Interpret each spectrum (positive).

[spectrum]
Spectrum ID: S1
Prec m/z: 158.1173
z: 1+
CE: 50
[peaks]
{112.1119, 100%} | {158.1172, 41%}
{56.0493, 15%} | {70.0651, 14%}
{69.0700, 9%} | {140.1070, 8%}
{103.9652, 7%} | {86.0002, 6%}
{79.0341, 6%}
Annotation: C8H16NO2+; most likely C8H15NO2 as [M+H]+. No structure assigned. Estimated probability 0.83. It comes off at 988 s.
Chance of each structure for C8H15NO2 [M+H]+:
  2-(ethenylamino)-4-methylpentanoic acid, C=CNC(CC(C)C)C(=O)O, p=18%
  2-methyl-4-(2-methylpropyl)-1,3-oxazolidin-5-one, CC(C)CC1NC(C)OC1=O, p=9%
  2-(pentylideneamino)propanoic acid, CCCCC=NC(C)C(=O)O, p=6%
  C=CNC(C(=O)O)C(C)CC (in silico), p=5%
  not listed, p=62%
Annotated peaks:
  56.0493 C3H6N+
  69.0700 C5H9+ (C3H7NO2 lost)
  70.0651 C4H8N+ (C4H8O2 lost)
  112.1119 C7H14N+ (CH2O2 lost)
  140.1070 C8H14NO+ (H2O lost)
  158.1172 precursor

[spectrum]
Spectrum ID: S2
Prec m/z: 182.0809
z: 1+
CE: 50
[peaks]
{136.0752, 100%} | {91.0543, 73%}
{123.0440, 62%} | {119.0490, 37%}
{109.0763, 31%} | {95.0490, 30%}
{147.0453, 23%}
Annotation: [M+H]+ of Tyrosine (C9H11NO3); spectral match. NC(Cc1ccc(O)cc1)C(=O)O. Belongs to Organic acids and derivatives > Carboxylic acids and derivatives. It comes off at 988 s.
Annotated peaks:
  91.0543 C7H7+ benzyl/tropylium
  95.0490 C6H7O+ (C3H5NO2 lost)
  119.0490 C8H7O+ (CH5NO2 lost)
  123.0440 C7H7O2+ (C2H5NO lost)
  136.0752 C8H10NO+ tyrosine immonium

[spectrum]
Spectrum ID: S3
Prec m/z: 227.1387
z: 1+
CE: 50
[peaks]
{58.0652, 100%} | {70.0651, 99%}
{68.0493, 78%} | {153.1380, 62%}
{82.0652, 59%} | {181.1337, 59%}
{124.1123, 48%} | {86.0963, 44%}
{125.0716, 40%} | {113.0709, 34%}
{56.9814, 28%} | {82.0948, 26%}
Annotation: C11H19N2O3+; most likely C11H18N2O3 as [M+H]+. No structure assigned. Class: Carboxylic acids and derivatives. Estimated probability 0.94. It comes off at 988 s.
Chance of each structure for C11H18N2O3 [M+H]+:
  cyclo(L-Leu-L-4-Hyp), CC(C)CC1NC(=O)C2CC(O)CN2C1=O, p=12%
  CC(C)CC1NC(=O)C2C(O)CCN2C1=O, p=10%
  CCC(C)C1NC(=O)C2C(O)CCN2C1=O, p=7%
  CCC(C)C1NC(=O)C2CCC(O)N2C1=O, p=4%
  Staphyloamide A, CCC(C)C1NC(=O)C2(O)CCCN2C1=O, p=4%
  not listed, p=63%
Annotated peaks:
  58.0652 C3H8N+
  68.0493 C4H6N+
  70.0651 C4H8N+
  82.0652 C5H8N+
  86.0963 C5H12N+
  113.0709 C5H9N2O+
  124.1123 C8H14N+
  125.0716 C6H9N2O+
  153.1380 C9H17N2+ (C2H2O3 lost)
  181.1337 C10H17N2O+ (CH2O2 lost)

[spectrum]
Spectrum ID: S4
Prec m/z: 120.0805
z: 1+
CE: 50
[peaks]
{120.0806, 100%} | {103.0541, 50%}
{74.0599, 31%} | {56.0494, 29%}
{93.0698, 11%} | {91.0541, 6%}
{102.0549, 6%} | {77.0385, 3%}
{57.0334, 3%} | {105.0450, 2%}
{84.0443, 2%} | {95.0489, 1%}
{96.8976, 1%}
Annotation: Composition C8H10N+; not identified further. May be an in-source fragment. Estimated probability 1.00. It comes off at 986 s.
Annotated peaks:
  56.0494 C3H6N+ (C5H4 lost)
  77.0385 C6H5+ (C2H5N lost)
  91.0541 C7H7+ (CH3N lost)
  93.0698 C7H9+ (HCN lost)
  103.0541 C8H7+ (NH3 lost)
  120.0806 precursor

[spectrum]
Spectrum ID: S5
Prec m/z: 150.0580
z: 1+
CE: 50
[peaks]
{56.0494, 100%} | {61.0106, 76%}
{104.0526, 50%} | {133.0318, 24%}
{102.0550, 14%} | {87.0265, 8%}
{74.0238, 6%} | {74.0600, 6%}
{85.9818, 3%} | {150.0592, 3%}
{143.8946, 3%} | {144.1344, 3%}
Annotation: C5H11NO2S, seen as [M+H]+. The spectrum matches Methionine, CSCCC(N)C(=O)O (MSI level 2). Belongs to Organic acids and derivatives / Carboxylic acids and derivatives. It comes off at 986 s.
Annotated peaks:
  56.0494 C3H6N+ (C2H6O2S lost)
  61.0106 C2H5S+ (C3H7NO2 lost)
  74.0238 C2H4NO2+ (C3H8S lost)
  74.0600 C3H8NO+ (C2H4OS lost)
  87.0265 C4H7S+ (CH5NO2 lost)
  102.0550 C4H8NO2+ (CH4S lost)
  104.0526 C4H10NS+ (CH2O2 lost)
  133.0318 C5H9O2S+ (NH3 lost)
  150.0592 precursor

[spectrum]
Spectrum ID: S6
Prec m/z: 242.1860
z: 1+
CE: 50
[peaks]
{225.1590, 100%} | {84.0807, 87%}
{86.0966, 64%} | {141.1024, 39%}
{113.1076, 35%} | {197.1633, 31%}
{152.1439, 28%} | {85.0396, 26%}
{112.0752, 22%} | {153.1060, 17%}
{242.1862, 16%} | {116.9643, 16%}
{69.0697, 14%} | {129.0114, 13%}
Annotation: C12H24N3O2+; most likely C12H23N3O2 as [M+H]+. No structure assigned. Estimated probability 0.74. It comes off at 988 s.
Chance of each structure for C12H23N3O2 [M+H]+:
  3-(4-aminobutyl)-6-(2-methylpropyl)piperazine-2,5-dione, CC(C)CC1NC(=O)C(CCCCN)NC1=O, p=34%
  3-(4-aminobutyl)-6-[(2S)-butan-2-yl]piperazine-2,5-dione, CCC(C)C1NC(=O)C(CCCCN)NC1=O (in silico), p=12%
  not listed, p=54%
Annotated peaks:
  69.0697 C5H9+
  84.0807 C5H10N+
  85.0396 C3H5N2O+
  86.0966 C5H12N+
  112.0752 C6H10NO+
  113.1076 C6H13N2+
  141.1024 C7H13N2O+
  152.1439 C10H18N+ (C2H6N2O2 lost)
  225.1590 C12H21N2O2+ (NH3 lost)
  242.1862 precursor

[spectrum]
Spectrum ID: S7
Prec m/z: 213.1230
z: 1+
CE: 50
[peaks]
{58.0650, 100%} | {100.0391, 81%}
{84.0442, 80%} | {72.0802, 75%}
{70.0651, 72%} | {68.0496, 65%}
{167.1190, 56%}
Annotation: Composition C10H17N2O3+; not identified further. Estimated probability 0.99. It comes off at 986 s.
Annotated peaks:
  58.0650 C3H8N+
  68.0496 C4H6N+
  70.0651 C4H8N+
  72.0802 C4H10N+
  84.0442 C4H6NO+
  100.0391 C4H6NO2+

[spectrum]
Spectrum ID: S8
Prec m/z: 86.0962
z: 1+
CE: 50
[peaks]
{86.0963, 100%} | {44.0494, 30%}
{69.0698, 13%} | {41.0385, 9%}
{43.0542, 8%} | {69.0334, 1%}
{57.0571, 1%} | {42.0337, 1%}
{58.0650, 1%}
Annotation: Composition C5H12N+; not identified further. May be an in-source fragment. Estimated probability 1.00. It comes off at 986 s.
Annotated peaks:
  41.0385 C3H5+ (C2H7N lost)
  42.0337 C2H4N+ (C3H8 lost)
  43.0542 C3H7+ (C2H5N lost)
  44.0494 C2H6N+ (C3H6 lost)
  69.0698 C5H9+ (NH3 lost)
  86.0963 precursor

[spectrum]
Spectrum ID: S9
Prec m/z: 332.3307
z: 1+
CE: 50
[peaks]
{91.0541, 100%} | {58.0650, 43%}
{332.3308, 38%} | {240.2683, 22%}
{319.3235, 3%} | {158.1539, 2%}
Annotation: Composition C23H42N+; not identified further. Estimated probability 1.00. It comes off at 989 s.
Annotated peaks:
  58.0650 C3H8N+
  91.0541 C7H7+
  240.2683 C16H34N+ (C7H8 lost)
  332.3308 precursor

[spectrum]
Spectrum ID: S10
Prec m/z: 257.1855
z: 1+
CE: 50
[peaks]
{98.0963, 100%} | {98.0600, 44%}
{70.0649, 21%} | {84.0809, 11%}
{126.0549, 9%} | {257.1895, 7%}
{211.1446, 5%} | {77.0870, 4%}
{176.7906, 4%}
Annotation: Composition C13H25N2O3+; not identified further. Estimated probability 0.97. It comes off at 986 s.
Annotated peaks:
  70.0649 C4H8N+
  84.0809 C5H10N+
  98.0600 C5H8NO+
  98.0963 C6H12N+
  126.0549 C6H8NO2+
  211.1446 C11H19N2O2+ (C2H6O lost)

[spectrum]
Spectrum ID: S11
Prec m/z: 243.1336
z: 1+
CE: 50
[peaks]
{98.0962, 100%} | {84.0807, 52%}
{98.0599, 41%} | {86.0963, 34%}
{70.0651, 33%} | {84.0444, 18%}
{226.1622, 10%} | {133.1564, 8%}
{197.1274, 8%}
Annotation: Composition C11H19N2O4+; not identified further. Estimated probability 0.99. It comes off at 987 s.
Annotated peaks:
  70.0651 C4H8N+
  84.0444 C4H6NO+
  84.0807 C5H10N+
  86.0963 C5H12N+
  98.0599 C5H8NO+
  98.0962 C6H12N+
  197.1274 C10H17N2O2+ (CH2O2 lost)

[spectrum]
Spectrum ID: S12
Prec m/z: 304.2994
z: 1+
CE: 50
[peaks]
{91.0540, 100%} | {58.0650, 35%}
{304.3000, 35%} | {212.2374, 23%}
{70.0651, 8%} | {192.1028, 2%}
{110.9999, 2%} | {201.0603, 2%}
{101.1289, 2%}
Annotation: Benzododecinium, CCCCCCCCCCCC[N+](C)(C)Cc1ccccc1 or a close isomer (C21H38N, [M]+). Class: Benzene and substituted derivatives. Estimated probability 0.97. It comes off at 989 s.
Chance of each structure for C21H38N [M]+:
  Benzododecinium, CCCCCCCCCCCC[N+](C)(C)Cc1ccccc1, p=97%
  not listed, p=3%
Annotated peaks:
  58.0650 C3H8N+
  70.0651 C4H8N+
  91.0540 C7H7+
  212.2374 C14H30N+ (C7H8 lost)
  304.3000 precursor

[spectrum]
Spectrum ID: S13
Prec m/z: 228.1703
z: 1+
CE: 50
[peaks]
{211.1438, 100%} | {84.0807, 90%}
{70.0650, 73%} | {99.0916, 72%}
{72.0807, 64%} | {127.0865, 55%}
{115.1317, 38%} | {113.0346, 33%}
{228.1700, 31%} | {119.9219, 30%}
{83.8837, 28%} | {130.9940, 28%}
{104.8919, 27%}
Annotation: C11H22N3O2+; most likely C11H21N3O2 as [M+H]+. No structure assigned. Estimated probability 0.70. It comes off at 986 s.
Annotated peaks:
  70.0650 C4H8N+
  72.0807 C4H10N+
  84.0807 C5H10N+
  99.0916 C5H11N2+
  113.0346 C4H5N2O2+
  127.0865 C6H11N2O+
  211.1438 C11H19N2O2+ (NH3 lost)
  228.1700 precursor

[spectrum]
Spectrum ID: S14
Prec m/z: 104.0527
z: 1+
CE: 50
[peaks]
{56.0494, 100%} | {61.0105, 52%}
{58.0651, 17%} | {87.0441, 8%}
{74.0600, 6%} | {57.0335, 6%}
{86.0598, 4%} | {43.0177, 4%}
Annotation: Composition C4H10NS+; not identified further. May be an in-source fragment. Estimated probability 1.00. It comes off at 988 s.
Annotated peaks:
  56.0494 C3H6N+ (CH4S lost)
  58.0651 C3H8N+ (CH2S lost)
  61.0105 C2H5S+ (C2H5N lost)

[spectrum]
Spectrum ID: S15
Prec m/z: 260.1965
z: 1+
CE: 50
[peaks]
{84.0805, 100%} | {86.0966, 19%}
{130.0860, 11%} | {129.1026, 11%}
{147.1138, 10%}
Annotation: H-Lys-Leu-OH, C12H25N3O3, [M+H]+, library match (level 2). SMILES CC(C)CC(NC(=O)C(N)CCCCN)C(=O)O The spectrum does not separate it from Lysyl-Isoleucine (CCC(C)C(NC(=O)C(N)CCCCN)C(=O)O). Belongs to Organic acids and derivatives / Carboxylic acids and derivatives. It comes off at 989 s.
Annotated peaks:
  84.0805 C5H10N+
  86.0966 C5H12N+
  129.1026 C6H13N2O+
  130.0860 C6H12NO2+

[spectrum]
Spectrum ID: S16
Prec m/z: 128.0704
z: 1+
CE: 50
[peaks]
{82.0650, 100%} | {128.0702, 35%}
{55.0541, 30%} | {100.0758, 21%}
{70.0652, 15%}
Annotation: Composition C6H10NO2+; not identified further. Estimated probability 1.00. It comes off at 987 s.
Chance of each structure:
  O=C(O)C1=NCCCC1 as [M+H]+, p=31%
  Isoguvacine, O=C(O)C1=CCNCC1 as [M+H]+, p=7%
  O=C(O)C1CCC(O)CN1 as [M+H-H2O]+, p=4%
  4-Methylene-proline, C=C1CNC(C(=O)O)C1 as [M+H]+, p=4%
  not listed, p=54%
Annotated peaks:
  55.0541 C4H7+ (C2H3NO2 lost)
  70.0652 C4H8N+ (C2H2O2 lost)
  82.0650 C5H8N+ (CH2O2 lost)
  100.0758 C5H10NO+ (CO lost)
  128.0702 precursor

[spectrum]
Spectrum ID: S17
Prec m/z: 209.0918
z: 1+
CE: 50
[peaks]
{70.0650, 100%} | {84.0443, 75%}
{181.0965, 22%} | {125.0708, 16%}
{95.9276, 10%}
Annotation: Composition C10H13N2O3+; not identified further. Class: Carboxylic acids and derivatives. Estimated probability 1.00. It comes off at 988 s.
Chance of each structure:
  1,7-diazatricyclo[7.3.0.03,7]dodecane-2,6,8-trione, O=C1C2CCC(=O)N2C(=O)C2CCCN12 as [M+H]+, p=21%
  Cyclo(Pro-Glu), O=C(O)CCC1NC(=O)C2CCCN2C1=O as [M+H-H2O]+, p=10%
  PyroGlu-Pro, O=C1CCC(C(=O)N2CCCC2C(=O)O)N1 as [M+H-H2O]+, p=6%
  not listed, p=63%
Annotated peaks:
  70.0650 C4H8N+
  84.0443 C4H6NO+
  125.0708 C6H9N2O+ (C4H4O2 lost)
  181.0965 C9H13N2O2+ (CO lost)

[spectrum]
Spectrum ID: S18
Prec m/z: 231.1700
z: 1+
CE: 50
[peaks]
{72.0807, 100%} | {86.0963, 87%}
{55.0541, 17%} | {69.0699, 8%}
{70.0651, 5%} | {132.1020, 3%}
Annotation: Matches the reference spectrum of ValylIsoleucine. Formula C11H22N2O3, ion [M+H]+, structure CCC(C)C(NC(=O)C(N)C(C)C)C(=O)O. Stereochemistry is not determined. (Carboxylic acids and derivatives). It comes off at 987 s.
Annotated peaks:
  55.0541 C4H7+
  70.0651 C4H8N+
  72.0807 C4H10N+
  86.0963 C5H12N+
  132.1020 C6H14NO2+ (C5H9NO lost)

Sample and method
Instrument: Thermo Orbitrap Exploris 240
Run type: pooled QC
Sample metadata: material: Bacterial cells
Project: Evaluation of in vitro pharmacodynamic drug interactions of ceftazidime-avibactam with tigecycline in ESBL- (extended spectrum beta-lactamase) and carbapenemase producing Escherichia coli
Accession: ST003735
